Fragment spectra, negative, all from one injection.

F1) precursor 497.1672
125.0246 61 C6H5O3-
139.0040 3
169.0144 100 C7H5O5-
170.0179 3
Result: Ion C23H29O12-, likely [M-H]- of C23H30O12; structure open. Energy setting: 27.5.
Candidates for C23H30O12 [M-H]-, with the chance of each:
0.06 cypellocarpin A, CC(C)(O)C1CC=C(C(=O)OCC2OC(Oc3cc(C(=O)O)cc(O)c3O)C(O)C(O)C2O)CC1
0.06 Eucalmaidin B, CC(C)(O)C1CC=C(C(=O)OCC2OC(Oc3c(O)cc(C(=O)O)cc3O)C(O)C(O)C2O)CC1
0.05 Eucaglobulin, CC(C)(O)C1CC=C(C(=O)OCC2OC(OC(=O)c3cc(O)c(O)c(O)c3)C(O)C(O)C2O)CC1
0.83 other

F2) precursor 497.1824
57.0345 16 C3H5O-
78.9591 13
83.0140 12 C4H3O2-
109.0297 15 C6H5O2-
123.0091 14
123.0453 5 C7H7O2-
124.0166 6
125.0246 100 C6H5O3-
137.0246 80 C7H5O3-
145.0297 24 C9H5O2-
149.0246 8 C8H5O3-
152.9960 18
159.0454 13 C10H7O2-
161.0608 8 C10H9O2-
181.1236 25 C11H17O2-
185.0612 8 C12H9O2-
187.0405 6 C11H7O3-
203.0714 12 C12H11O3-
213.1497 9 C12H21O3-
225.1133 36 C12H17O4-
227.0714 7 C14H11O3-
245.0816 6 C14H13O4-
253.0511 16 C15H9O4-
271.0614 48 C15H11O5-
289.0719 41 C15H13O6-
347.1505 17 C19H23O6-
453.1944 5
497.1813 11 precursor
Result: The ion is C27H29O9-. Energy setting: 27.5.

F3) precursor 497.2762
55.0186 3 C3H3O-
57.0345 2 C3H5O-
59.0139 15 C2H3O2-
61.9884 15
71.0139 24 C3H3O2-
71.8876 1
71.8986 1
72.9929 1 C2HO3-
73.0295 8 C3H5O2-
83.0138 4 C4H3O2-
85.0296 15 C4H5O2-
87.0084 1 C3H3O3-
89.0244 5 C3H5O3-
95.0139 3 C5H3O2-
99.0087 3 C4H3O3-
101.0245 21 C4H5O3-
107.0136 1
113.0245 10 C5H5O3-
123.0086 1
125.0245 4 C6H5O3-
159.0303 1 C6H7O5-
161.0456 5 C6H9O5-
169.0137 6 C7H5O5-
193.2072 1
219.1396 1 C14H19O2-
291.2336 1 C19H31O2-
335.2234 3 C20H31O4-
497.2749 100 precursor
Result: The ion is C26H41O9-. Energy setting: 27.5.

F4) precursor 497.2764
55.0188 5 C3H3O-
57.0344 4 C3H5O-
59.0139 20 C2H3O2-
61.9884 13
71.0139 40 C3H3O2-
73.0295 15 C3H5O2-
82.9543 11
83.0140 7 C4H3O2-
85.0296 22 C4H5O2-
86.0011 1
87.0089 1
89.0247 7 C3H5O3-
95.0140 4 C5H3O2-
99.0090 6 C4H3O3-
101.0245 33 C4H5O3-
113.0245 17 C5H5O3-
119.0350 2 C4H7O4-
125.0247 3 C6H5O3-
129.0201 1
143.0353 2 C6H7O4-
159.0300 2 C6H7O5-
161.0457 12 C6H9O5-
169.0146 4 C7H5O5-
189.0191 1
273.2230 9 C19H29O-
335.2222 2
453.2855 3 C25H41O7-
497.2758 100 precursor
Result: The ion is C26H41O9-. Energy setting: 27.5.

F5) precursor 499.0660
59.0137 5 C2H3O2-
61.9884 9
65.0036 6 C4HO-
71.0139 7 C3H3O2-
83.0139 5 C4H3O2-
101.0244 5 C4H5O3-
107.0140 15
109.0294 3
121.0297 9 C7H5O2-
123.0090 7
125.0247 25 C6H5O3-
137.0244 4
138.0198 9
139.0035 4
151.0039 58
153.0198 4 C7H5O4-
169.0145 29 C7H5O5-
170.0174 3
178.9990 23
273.0403 3
297.0617 5 C13H13O8-
301.0358 100 C15H9O7-
302.0386 7
315.0508 7 C16H11O7-
347.1717 7
463.0889 73 C21H19O12-
464.0919 8
Result: [M+Cl]- of C21H20O12: Spiraeoside, O=c1c(O)c(-c2ccc(OC3OC(CO)C(O)C(O)C3O)c(O)c2)oc2cc(O)cc(O)c12, or an isomer much like it. Energy setting: 27.5.

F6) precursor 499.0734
137.0245 14 C7H5O3-
149.0247 7 C8H5O3-
159.0453 10 C10H7O2-
163.0040 36
175.0404 8 C10H7O3-
177.0193 7 C9H5O4-
191.0349 7 C10H7O4-
193.0148 13 C9H5O5-
201.0198 9
203.0353 23 C11H7O4-
205.0507 16 C11H9O4-
229.0143 17
231.0298 23 C12H7O5-
237.0042 13
247.0252 14 C12H7O6-
249.0405 23 C12H9O6-
257.0097 25
275.0201 100 C13H7O7-
276.0233 7
293.0306 40 C13H9O8-
300.9993 77
319.0107 8
379.0309 11 C16H11O11-
395.0616 8 C17H15O11-
439.0529 11 C18H15O13-
455.0816 9
481.0620 26 C20H17O14-
499.0729 18 precursor
Result: The ion is C20H19O15-. Energy setting: 27.5.

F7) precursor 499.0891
59.0137 4 C2H3O2-
61.9883 8
65.0033 7 C4HO-
83.0140 4
97.0296 5 C5H5O2-
107.0140 8
109.0295 11 C6H5O2-
121.0296 8 C7H5O2-
125.0245 30 C6H5O3-
149.0245 8 C8H5O3-
151.0038 16
151.0401 3
163.0037 5
165.0193 18 C8H5O4-
169.0144 40 C7H5O5-
177.0195 8 C9H5O4-
187.0402 5 C11H7O3-
205.0138 4
229.0502 12 C13H9O4-
231.0297 5 C12H7O5-
247.0611 5 C13H11O5-
271.0612 5 C15H11O5-
297.0407 9 C16H9O6-
315.0513 100 C16H11O7-
316.0563 8
333.0610 4 C16H13O8-
347.0764 6
467.0607 5
Result: Ion C24H19O12-, likely [M-H]- of C24H20O12; structure open. Energy setting: 27.5.

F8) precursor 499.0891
65.0033 7 C4HO-
83.0138 4 C4H3O2-
97.0296 6 C5H5O2-
107.0139 5
109.0297 11 C6H5O2-
117.0349 5 C8H5O-
121.0296 7 C7H5O2-
123.0086 4
125.0246 25 C6H5O3-
137.0250 5 C7H5O3-
145.0298 15 C9H5O2-
149.0246 7 C8H5O3-
151.0040 16
163.0041 7
165.0195 18 C8H5O4-
169.0145 34 C7H5O5-
177.0196 9 C9H5O4-
180.0428 4
187.0399 5 C11H7O3-
195.0663 13 C10H11O4-
229.0503 10 C13H9O4-
231.0302 5 C12H7O5-
247.0614 5 C13H11O5-
297.0406 10 C16H9O6-
301.1085 17
315.0514 100 C16H11O7-
316.0542 7
347.0775 4 C17H15O8-
Result: Ion C24H19O12-, likely [M-H]- of C24H20O12; structure open. Energy setting: 27.5.

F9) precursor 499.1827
125.0246 58 C6H5O3-
169.0144 100 C7H5O5-
170.0178 3
499.1810 4 precursor
Result: Ion C23H31O12-, likely [M-H]- of C23H32O12; structure open. Energy setting: 27.5.

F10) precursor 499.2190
59.0138 84 C2H3O2-
71.0138 44 C3H3O2-
71.0688 19
73.0296 15 C3H5O2-
85.0296 19 C4H5O2-
87.0089 8 C3H3O3-
87.0454 13 C4H7O2-
89.0245 19 C3H5O3-
101.0247 32 C4H5O3-
113.0247 14 C5H5O3-
119.0354 14 C4H7O4-
125.0241 13 C6H5O3-
135.0818 18 C9H11O-
219.2419 8
221.0075 9
233.1553 11 C15H21O2-
239.9454 8
251.1654 100 C15H23O3-
306.7036 9
321.1710 14 C18H25O5-
334.4113 10
395.2071 71 C21H31O7-
413.2186 88 C21H33O8-
455.2316 46
Result: Ion C24H35O11-, likely [M-H]- of C24H36O11; structure open. Energy setting: 27.5.

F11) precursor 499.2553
59.0139 100 C2H3O2-
71.0138 5 C3H3O2-
101.0246 3
397.2232 5 C21H33O7-
Result: Formula C25H40O10 ([M-H]-), rings plus double bonds: 6. No structure assigned. Energy setting: 27.5.

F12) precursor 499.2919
55.0188 4 C3H3O-
57.0345 2 C3H5O-
59.0139 25 C2H3O2-
69.9250 1
69.9288 1
71.0139 31 C3H3O2-
72.9931 2 C2HO3-
73.0295 12 C3H5O2-
83.0139 9 C4H3O2-
85.0296 18 C4H5O2-
86.0010 1
87.0087 2 C3H3O3-
89.0246 5 C3H5O3-
95.0139 3 C5H3O2-
97.0296 1
99.0089 6 C4H3O3-
101.0245 33 C4H5O3-
111.0089 2 C5H3O3-
113.0246 14 C5H5O3-
119.0350 2 C4H7O4-
129.0200 1
159.0297 2 C6H7O5-
161.0457 10 C6H9O5-
293.2492 2 C19H33O2-
455.3011 6 C25H43O7-
499.2919 100 precursor
Result: Ion C26H43O9-, likely [M-H]- of C26H44O9; structure open. Energy setting: 27.5.

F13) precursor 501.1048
183.0456 3
211.0397 3
227.0352 80 C13H7O4-
228.0388 5
229.0510 4
255.0301 100
256.0363 10
284.0329 88 C15H8O6-•
285.0403 39 C15H9O6-
501.1044 66 precursor
Result: Ion C24H21O12-, likely [M-H]- of C24H22O12; structure open. Class: Flavonoids. Energy setting: 27.5.
Candidates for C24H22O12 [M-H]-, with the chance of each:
0.11 CC(=O)OC1COC(Oc2c(-c3ccc(O)cc3)oc3cc(O)cc(O)c3c2=O)C(O)C1OC(C)=O
0.10 CC(=O)OC1C(CO)OC(Oc2c(-c3ccc(O)cc3)oc3cc(O)cc(O)c3c2=O)C1OC(C)=O (in silico)
0.79 other

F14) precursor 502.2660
59.0139 100 C2H3O2-
71.0136 14 C3H3O2-
89.0244 7 C3H5O3-
101.0246 10 C4H5O3-
255.0295 16
271.0249 27
300.0281 39
301.0354 16
399.2379 15
417.2487 22 C21H37O8-
Result: The ion is C24H40NO10-. Energy setting: 27.5.

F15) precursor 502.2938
78.9591 7 O3P-
242.0803 3
277.2174 100 C18H29O2-
278.2208 7
502.2946 5 precursor
Result: Ion C25H45NO7P-, likely [M-H]- of C25H46NO7P; structure open. Energy setting: 27.5.
Candidates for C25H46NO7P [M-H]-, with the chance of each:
0.43 CCC=CCC=CCC=CCCCCCCCC(=O)OCC(O)COP(=O)(O)OCCN(C)C
0.57 other

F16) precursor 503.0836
151.0038 9
178.9993 6
227.0346 4 C13H7O4-
243.0299 13 C13H7O5-
255.0301 29
271.0251 61
272.0294 5
300.0279 100 C15H8O7-•
301.0349 41 C15H9O7-
461.0731 7 C21H17O12-
475.0883 12 C22H19O12-
503.0836 32 precursor
Result: Ion C23H19O13-, likely [M-H]- of C23H20O13; structure open. Class: Flavonoids. Energy setting: 27.5.
Candidates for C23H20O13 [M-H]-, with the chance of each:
0.15 CC(=O)OCC1OC(Oc2c(-c3ccc(O)c(O)c3)oc3cc(O)cc(O)c3c2=O)C(O)C(=O)C1O (in silico)
0.85 other

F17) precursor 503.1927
134.0376 46 C8H6O2-•
137.0246 8 C7H5O3-
139.0404 3
149.0609 14 C9H9O2-
178.0272 33 C9H6O4-•
193.0507 100 C10H9O4-
194.0538 4
Result: Tentative composition C26H31O10-. Energy setting: 27.5.

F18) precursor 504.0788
61.9883 9
69.0309 16
97.0298 4 C5H5O2-
109.0292 8 C6H5O2-
123.0456 6 C7H7O2-
125.0246 63 C6H5O3-
137.0247 5 C7H5O3-
149.0243 3
151.0401 5 C8H7O3-
169.0144 100 C7H5O5-
170.0176 4
193.0144 3
203.0717 6 C12H11O3-
205.0501 6 C11H9O4-
245.0822 7 C14H13O4-
271.0616 4 C15H11O5-
289.0721 35 C15H13O6-
441.0827 29
Result: Ion C22H18NO13-, likely [M-H]- of C22H19NO13; structure open. Energy setting: 27.5.

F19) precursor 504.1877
125.0245 16 C6H5O3-
134.0375 6
135.0455 15 C8H7O2-
147.0453 7 C9H7O2-
148.0532 37 C9H8O2-•
169.0144 29 C7H5O5-
176.0356 4 C9H6NO3-
177.0432 4
178.0511 31 C9H8NO3-
190.0512 12 C10H8NO3-
191.0347 5 C10H7O4-
273.0047 4
291.0147 3
299.9917 17
300.9999 7
327.1115 10 C18H17NO5-•
342.1348 100 C19H20NO5-
343.1379 9
Result: Ion C25H30NO10-, likely [M-H]- of C25H31NO10; structure open. Class: Organooxygen compounds. Energy setting: 27.5.
Candidates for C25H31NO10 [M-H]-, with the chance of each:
0.11 Cimicifugamide, COc1cc(CCNC(=O)C=Cc2ccc(OC3OC(CO)C(O)C(O)C3O)c(OC)c2)ccc1O
0.09 COc1cc(C=CC(=O)NCCc2ccc(OC3OC(CO)C(O)C(O)C3O)c(OC)c2)ccc1O (in silico)
0.80 other

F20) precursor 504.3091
78.9591 8 O3P-
277.2175 5 C18H29O2-
279.2331 100 C18H31O2-
280.2365 8
504.3102 6 precursor
Result: Ion C25H47NO7P-, likely [M-H]- of C25H48NO7P; structure open. Class: Glycerophospholipids. Energy setting: 27.5.
Candidates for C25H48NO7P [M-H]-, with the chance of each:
0.13 CCCCCC=CCC=CCCCCCCCC(=O)OCC(O)COP(=O)(O)OCCN(C)C (in silico)
0.13 CCCCCC=CCC=CCCCCCCCC(=O)OC(CO)COP(=O)(O)OCCN(C)C
0.74 other

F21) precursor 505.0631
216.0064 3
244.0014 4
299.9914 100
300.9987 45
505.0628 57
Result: Ion C22H17O14-, likely [M-H]- of C22H18O14; structure open. Energy setting: 27.5.

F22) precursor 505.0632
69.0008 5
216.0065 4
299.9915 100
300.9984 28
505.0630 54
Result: Ion C22H17O14-, likely [M-H]- of C22H18O14; structure open. Energy setting: 27.5.

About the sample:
Source given for the study: Persicaria chinensis
Mass spectrometer: Q Exactive
Title: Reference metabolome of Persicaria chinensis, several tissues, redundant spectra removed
